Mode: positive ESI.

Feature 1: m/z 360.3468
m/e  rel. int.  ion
57.071  57  C4H9+
70.066  140  C4H8N+
71.086  35  C5H11+
88.076  211  C4H10NO+
102.092  112  C5H12NO+
298.310  420  C19H40NO+ loss of C2H6O2
342.335  34
360.346  999  precursor
ID: Likely formula C21H45NO3 ([M+H]+, ion C21H46NO3+). Class: Organonitrogen compounds. Confidence 0.99. Retention time: 6.2 min.
Candidates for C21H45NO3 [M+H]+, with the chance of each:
  CCCCCCCCCCCCCCCN(CCO)CCOCCO (in silico), p=0.22
  other, p=0.78

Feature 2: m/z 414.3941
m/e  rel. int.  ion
57.071  376  C4H9+
70.066  90  C4H8N+
73.029  113  C3H5O2+
88.076  142  C4H10NO+
101.060  17
102.091  85  C5H12NO+
171.138  680  C10H19O2+
270.279  502  C17H36NO+
308.365  15
313.295  14
383.840  14
414.393  999  precursor
ID: Best ion formula, uncertain: C25H52NO3+. Confidence 0.53. Retention time: 7.3 min.

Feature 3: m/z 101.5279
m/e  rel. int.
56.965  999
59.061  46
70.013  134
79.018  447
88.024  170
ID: No annotation. Retention time: 6.2 min.

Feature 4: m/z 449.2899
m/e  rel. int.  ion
89.039  52  C7H5+
117.034  180  C8H5O+
145.028  443  C9H5O2+
149.060  69  C9H9O2+
177.055  999  C10H9O3+
186.055  58
ID: Likely formula C26H40O6 ([M+H]+, ion C26H41O6+). Class: Cinnamic acids and derivatives. Confidence 1.00. Retention time: 7.5 min.
Candidates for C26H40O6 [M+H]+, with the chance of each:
  16-feruloyloxypalmitic acid, COc1cc(C=CC(=O)OCCCCCCCCCCCCCCCC(=O)O)ccc1O, p=0.48
  COC(=O)CCCCCCCCCCCCCCOC(=O)C=Cc1ccc(O)c(OC)c1 (in silico), p=0.03
  other, p=0.49

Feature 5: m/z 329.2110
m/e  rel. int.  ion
56.966  22
117.070  23
157.064  25
171.081  155  C12H11O+
187.112  999  C13H15O+
199.112  61  C14H15O+
213.127  93  C15H17O+
227.142  22
269.189  84  C19H25O+ loss of C2H4O2
329.209  220  precursor
ID: Ion formula C21H29O3+; adduct and structure open. Class: Prenol lipids. Confidence 1.00. Retention time: 7.1 min.

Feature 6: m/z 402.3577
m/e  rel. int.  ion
57.071  158  C4H9+
69.070  22
71.086  79  C5H11+
73.029  34
81.070  24
283.263  999  C18H35O2+
402.357  480  precursor
ID: Ion formula C23H48NO4+; adduct and structure open. Confidence 0.99. Retention time: 6.8 min.

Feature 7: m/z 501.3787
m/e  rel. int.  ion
55.055  589  C4H7+
57.034  338  C3H5O+
57.071  599  C4H9+
67.055  650  C5H7+
69.070  752  C5H9+
71.086  371  C5H11+
79.055  258  C6H7+
81.070  947  C6H9+
83.086  660  C6H11+
93.070  320  C7H9+
95.086  999  C7H11+
97.102  433  C7H13+
107.086  289  C8H11+
109.101  521  C8H13+
121.101  450  C9H13+
135.117  407  C10H15+
335.294  254  C22H39O2+
371.315  947  C22H43O4+
409.329  672
427.341  769  C25H47O5+ loss of C3H6O2
483.368  344  C28H51O6+ loss of H2O
501.377  969  precursor
ID: Formula C28H52O7 ([M+H]+), rings plus double bonds: 3. No structure assigned. Retention time: 7.1 min.

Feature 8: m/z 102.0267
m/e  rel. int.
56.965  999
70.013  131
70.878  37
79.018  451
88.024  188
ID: No confident match or formula. Retention time: 6.8 min.

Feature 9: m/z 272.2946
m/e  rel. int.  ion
57.071  190  C4H9+
62.061  194  C2H8NO+
71.086  103  C5H11+
85.102  56  C6H13+
254.283  5
272.294  999  precursor
ID: Likely formula C17H37NO ([M+H]+, ion C17H38NO+). Confidence 0.99. Retention time: 6.0 min.
Candidates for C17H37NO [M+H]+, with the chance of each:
  CCCCCCCCCCCCCC(C)NCCO (in silico), p=0.12
  2-pentadecoxyethanamine, CCCCCCCCCCCCCCCOCCN, p=0.10
  other, p=0.78

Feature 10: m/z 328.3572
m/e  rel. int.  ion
57.071  159  C4H9+
62.061  137  C2H8NO+
71.086  87  C5H11+
84.960  11
85.102  26  C6H13+
118.123  18  C6H16NO+
254.283  14  C17H36N+ loss of C4H10O
272.294  230  C17H38NO+ loss of C4H8
328.357  999  precursor
ID: Ion formula C21H46NO+; adduct and structure open. Class: Organonitrogen compounds. Confidence 0.99. Retention time: 6.7 min.

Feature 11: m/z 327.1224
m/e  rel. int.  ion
135.044  21  C8H7O2+
167.033  34  C8H7O4+
269.081  32  C16H13O4+ loss of C3H6O
283.096  20  C17H15O4+ loss of C2H4O
284.104  60  C17H16O4+•
295.095  16
297.074  24
311.091  162  C18H15O5+ loss of CH4
312.098  372  C18H16O5+•
327.122  999  precursor
ID: Likely formula C19H18O5 ([M+H]+, ion C19H19O5+). Class: Flavonoids. Confidence 0.99. Retention time: 6.9 min.
Candidates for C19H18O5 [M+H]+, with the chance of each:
  Eucalyptin, COc1ccc(-c2cc(=O)c3c(O)c(C)c(OC)c(C)c3o2)cc1, p=0.44
  COc1ccc(-c2cc(=O)c3c(OC)c(C)c(O)c(C)c3o2)cc1 (in silico), p=0.03
  other, p=0.53

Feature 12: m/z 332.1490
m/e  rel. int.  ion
105.034  329  C7H5O+ benzoyl
149.060  999  C9H9O2+ (piece *CCOC(=O)c1ccccc1)
ID: C18H18O5, seen as [M+NH4]+; assigned to Diethylene glycol dibenzoate, O=C(OCCOCCOC(=O)c1ccccc1)c1ccccc1. Class: Benzene and substituted derivatives. Confidence 0.92. Retention time: 5.9 min.
Candidates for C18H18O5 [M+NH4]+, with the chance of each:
  Diethylene glycol dibenzoate, O=C(OCCOCCOC(=O)c1ccccc1)c1ccccc1, p=0.92
  other, p=0.08

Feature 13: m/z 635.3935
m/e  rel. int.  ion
91.055  185  C7H7+
93.070  166  C7H9+
95.086  229  C7H11+
107.086  221  C8H11+
119.049  276  C8H7O+
119.086  342  C9H11+
121.101  177  C9H13+
133.101  162  C10H13+
135.117  161  C10H15+
145.101  253  C11H13+
147.044  999  C9H7O2+
147.117  190  C11H15+
165.055  226  C9H9O3+
175.148  153  C13H19+
187.148  169  C14H19+
189.164  195  C14H21+
199.148  172  C15H19+
201.164  255  C15H21+
407.332  211  C29H43O+
409.309  177  C28H41O2+
435.326  394  C30H43O2+
453.336  164  C30H45O3+
ID: Likely formula C39H54O7 ([M+H]+, ion C39H55O7+). Confidence 0.98. Retention time: 6.6 min.

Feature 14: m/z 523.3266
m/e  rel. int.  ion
89.039  70  C7H5+
117.034  200  C8H5O+
145.028  530  C9H5O2+
149.060  84  C9H9O2+
177.055  999  C10H9O3+
186.055  41
505.316  40
ID: Likely formula C29H46O8 ([M+H]+, ion C29H47O8+). Confidence 0.97. Retention time: 7.1 min.
Candidates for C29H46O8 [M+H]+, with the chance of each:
  COc1cc(C=CC(=O)OCCCCCCCCCCCCCCCC(=O)OC(CO)CO)ccc1O, p=0.16
  COc1cc(C=CC(=O)OCCCCCCCCCCCCCCCC(=O)OCC(O)CO)ccc1O (in silico), p=0.15
  other, p=0.69

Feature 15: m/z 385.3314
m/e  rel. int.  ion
55.055  471  C4H7+
57.034  144  C3H5O+
57.071  393  C4H9+
67.055  170  C5H7+
69.070  563  C5H9+
71.086  243  C5H11+
79.055  62  C6H7+
81.070  250  C6H9+
83.086  335  C6H11+
85.102  106  C6H13+
93.070  136  C7H9+
95.086  274  C7H11+
97.065  61  C6H9O+
97.102  229  C7H13+
107.086  119  C8H11+
109.102  174  C8H13+
121.101  138  C9H13+
135.117  139  C10H15+
153.127  59  C10H17O+
293.284  189  C20H37O+ loss of C3H8O3
367.318  204
385.331  999  precursor
ID: Likely formula C23H44O4 ([M+H]+, ion C23H45O4+). Confidence 0.73. Retention time: 7.1 min.
Candidates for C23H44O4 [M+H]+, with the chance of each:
  Tricosanedioic acid, O=C(O)CCCCCCCCCCCCCCCCCCCCCC(=O)O, p=0.07
  other, p=0.93

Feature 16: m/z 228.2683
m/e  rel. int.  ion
55.055  37  C4H7+
55.935  29
56.965  34
57.071  509  C4H9+
67.055  30
69.070  26  C5H9+
71.086  284  C5H11+
81.071  24
84.960  32
85.102  163  C6H13+
95.086  50
109.101  35
147.139  22
163.939  44
176.983  22
186.956  27
228.268  999  precursor
ID: Ion formula C15H34N+; adduct and structure open. Class: Organonitrogen compounds. Confidence 1.00. Retention time: 6.2 min.

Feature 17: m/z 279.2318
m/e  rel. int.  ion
55.055  78  C4H7+
67.055  911  C5H7+
69.070  43  C5H9+
79.055  103  C6H7+
80.948  32
81.070  999  C6H9+
83.086  34
93.070  99  C7H9+
95.086  779  C7H11+
107.086  45  C8H11+
109.101  247  C8H13+
121.101  33
123.117  186  C9H15+
135.117  41  C10H15+
137.132  125  C10H17+
147.117  33
149.023  172
149.132  42  C11H17+
173.132  98
209.154  27
230.929  35
279.231  338  precursor
ID: Ion formula C18H31O2+; adduct and structure open. Class: Fatty Acyls. Confidence 1.00. Retention time: 6.4 min.

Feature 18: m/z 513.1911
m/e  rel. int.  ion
83.013  43  C4H3O2+
91.055  278  C7H7+
103.054  68  C8H7+
131.049  299  C9H7O+
183.080  32
255.065  157  C15H11O4+
267.065  56  C16H11O4+
359.127  999  C23H19O4+
ID: Likely formula C31H28O7 ([M+H]+, ion C31H29O7+). Class: Diarylheptanoids. Confidence 0.97. Retention time: 6.8 min.
Candidates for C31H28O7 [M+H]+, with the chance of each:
  COc1cc(O)c(C(c2ccccc2)c2c(O)c(C)c(O)c3c2OC(c2ccccc2)CC3=O)c(O)c1C, p=0.10
  other, p=0.90

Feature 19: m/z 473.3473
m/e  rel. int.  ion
55.055  547  C4H7+
57.034  287  C3H5O+
57.071  435  C4H9+
67.055  607  C5H7+
69.070  847  C5H9+
71.086  273  C5H11+
79.055  234  C6H7+
81.070  815  C6H9+
83.086  673  C6H11+
93.070  381  C7H9+
95.086  860  C7H11+
97.065  238  C6H9O+
97.101  393  C7H13+
107.086  305  C8H11+
109.101  475  C8H13+
121.101  351  C9H13+
135.117  260  C10H15+
343.283  999  C20H39O4+
381.299  486  C23H41O4+ loss of C3H8O3
399.310  696  C23H43O5+ loss of C3H6O2
455.336  239  C26H47O6+ loss of H2O
473.346  957  precursor
ID: Best ion formula, uncertain: C26H49O7+. Confidence 0.67. Retention time: 6.5 min.

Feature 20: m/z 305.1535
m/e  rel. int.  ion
56.965  27
69.070  18  C5H9+
79.055  19  C6H7+
83.049  19  C5H7O+
91.055  404  C7H7+
105.034  53  C7H5O+
115.053  14
129.070  20  C10H9+
143.086  27  C11H11+
181.101  16
202.077  69  C16H10+•
203.084  17
204.093  17
205.101  23  C16H13+
215.085  39  C17H11+ loss of C4H10O2
216.093  24
217.101  151  C17H13+ loss of C4H8O2
229.101  15
245.094  15
259.148  18  C20H19+ loss of CH2O2
263.106  18  C18H15O2+ loss of C3H6
305.153  999  precursor
ID: Best ion formula, uncertain: C21H21O2+. Confidence 0.90. Retention time: 7.3 min.

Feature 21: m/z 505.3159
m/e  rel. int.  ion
55.055  22
89.039  48  C7H5+
117.034  138  C8H5O+
145.028  421  C9H5O2+
149.059  49  C9H9O2+
177.054  999  C10H9O3+
186.055  35
505.316  69  precursor
ID: Best ion formula, uncertain: C29H45O7+. Confidence 0.54. Retention time: 7.1 min.
Candidates, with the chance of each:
  COc1cc(C=CC(=O)OCCCCCCCCCCCCCCC2C(=O)OC(C)C2O)ccc1O as [M+H]+ (in silico), p=0.06
  COc1cc(C=CC(=O)OCCCCCCCCCCCCCCCC(=O)OC(CO)CO)ccc1O as [M+H-H2O]+, p=0.06
  other, p=0.88

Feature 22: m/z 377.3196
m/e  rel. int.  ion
55.055  61  C4H7+
57.071  237  C4H9+
67.055  56  C5H7+
69.070  999  C5H9+
71.086  70  C5H11+
81.070  249  C6H9+
83.086  238  C6H11+
89.060  106
95.086  80  C7H11+
109.101  63  C8H13+
125.132  74  C9H17+
142.078  70
155.085  57  C12H11+
157.101  393  C12H13+
159.117  86  C12H15+
183.117  35
197.133  56  C15H17+
251.180  113  C19H23+
252.187  58
253.195  94  C19H25+
293.226  90  C22H29+ loss of C6H12
377.320  810  precursor
ID: Ion formula C28H41+; adduct and structure open. Class: Steroids and steroid derivatives. Confidence 1.00. Retention time: 7.4 min.

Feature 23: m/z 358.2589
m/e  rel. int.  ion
55.018  329  C3H3O+
57.071  67  C4H9+
71.086  63  C5H11+
73.029  40  C3H5O2+
74.061  176  C3H8NO+
84.045  627  C4H6NO+
100.040  317  C4H6NO2+
102.055  999  C4H8NO2+
143.848  36
154.051  118  C7H8NO3+
158.118  384  C8H16NO2+
172.060  986  C7H10NO4+
179.795  38
218.138  210  C10H20NO4+
222.213  52
228.123  588  C11H18NO4+
243.101  242
246.133  202  C11H20NO5+
284.185  241  C15H26NO4+ loss of C4H10O
285.080  53
330.263  82  C18H36NO4+ loss of CO
345.063  65
ID: Likely formula C19H35NO5 ([M+H]+, ion C19H36NO5+). Class: Carboxylic acids and derivatives. Confidence 0.91. Retention time: 6.9 min.

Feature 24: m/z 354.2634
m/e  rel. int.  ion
57.071  269  C4H9+
71.086  284  C5H11+
81.070  56  C6H9+
95.086  37
96.045  37
109.101  226  C8H13+
119.085  156  C9H11+
136.112  222  C9H14N+
137.096  197  C9H13O+
147.080  35
154.123  123  C9H16NO+
164.107  49  C10H14NO+
165.091  205  C10H13O2+
182.117  999  C10H16NO2+
183.101  163  C10H15O3+
200.128  584  C10H18NO3+
224.127  320  C12H18NO3+
237.077  34
242.138  362  C12H20NO4+
294.241  71
312.253  624  C18H34NO3+ loss of C2H2O
354.264  615  precursor
ID: Ion formula C20H36NO4+; adduct and structure open. Confidence 1.00. Retention time: 6.4 min.

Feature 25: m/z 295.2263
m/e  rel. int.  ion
55.055  107  C4H7+
67.055  246  C5H7+
69.071  129  C5H9+
71.086  69  C5H11+
79.055  167  C6H7+
81.034  204  C5H5O+
81.070  243  C6H9+
83.050  46  C5H7O+
91.055  411  C7H7+
93.070  159  C7H9+
95.050  165  C6H7O+
95.086  94  C7H11+
105.070  999  C8H9+
107.086  105  C8H11+
109.101  77  C8H13+
129.070  116  C10H9+
131.085  336  C10H11+
143.085  164  C11H11+
151.112  198  C10H15O+
171.116  175
179.143  80  C12H19O+
277.216  510  C18H29O2+ loss of H2O
ID: Ion formula C18H31O3+; adduct and structure open. Confidence 1.00. Retention time: 6.7 min.

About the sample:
Mass spectrometer: Q Exactive Plus
Setting: city: Ladera Ranch
State: CA
Extract: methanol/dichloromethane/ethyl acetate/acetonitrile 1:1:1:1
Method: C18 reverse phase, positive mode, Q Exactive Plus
Material: backyard soil
Project: Universtiy of Oklahoma USA soils 2019
Accession: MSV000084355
